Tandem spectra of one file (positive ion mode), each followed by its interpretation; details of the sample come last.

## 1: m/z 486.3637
57.034 [0.06] C3H5O+
59.049 [1.00] C3H7O+
89.060 [0.03]
103.039 [0.07] C4H7O3+
103.076 [0.42] C5H11O2+
115.076 [0.05] C6H11O2+
117.091 [0.21] C6H13O2+
131.071 [0.03]
161.118 [0.08] C8H17O3+
175.133 [0.04]
Assignment: Ion C23H52NO9+, likely [M+NH4]+ of C23H48O9; structure open. RT 16.9 min.
Candidates for C23H48O9 [M+NH4]+, with the chance of each: CC(O)COC(C)COC(C)COC(C)COC(C)COC(C)COC(C)COCCO (in silico) (0.09) | CC(CO)OCC(C)OCC(C)OCC(C)OCC(C)OCC(C)OCC(C)OCCO (in silico) (0.03) | other (0.88)

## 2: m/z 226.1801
81.070 [0.31] C6H9+
83.086 [0.29] C6H11+
95.086 [0.26] C7H11+
97.101 [0.21] C7H13+
107.086 [0.20] C8H11+
121.101 [0.18] C9H13+
163.148 [0.52] C12H19+ loss of CH5NO2
180.175 [0.95] C12H22N+ loss of CH2O2
181.159 [0.18] C12H21O+ loss of CH3NO
226.180 [1.00] precursor
Assignment: The ion is C13H24NO2+. RT 17.0 min.

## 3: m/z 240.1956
95.086 [0.08] C7H11+
124.076 [0.08] C7H10NO+
124.112 [0.12] C8H14N+
138.128 [0.09] C9H16N+
163.148 [0.10] C12H19+ loss of C2H7NO2
180.175 [1.00] C12H22N+ loss of C2H4O2
194.154 [0.15] C12H20NO+ loss of C2H6O
222.186 [0.14] C14H24NO+ loss of H2O
226.180 [0.30] C13H24NO2+ loss of CH2
240.196 [0.25] precursor
Assignment: The ion is C14H26NO2+. RT 17.0 min.

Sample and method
Mass spectrometer: Q Exactive HF
This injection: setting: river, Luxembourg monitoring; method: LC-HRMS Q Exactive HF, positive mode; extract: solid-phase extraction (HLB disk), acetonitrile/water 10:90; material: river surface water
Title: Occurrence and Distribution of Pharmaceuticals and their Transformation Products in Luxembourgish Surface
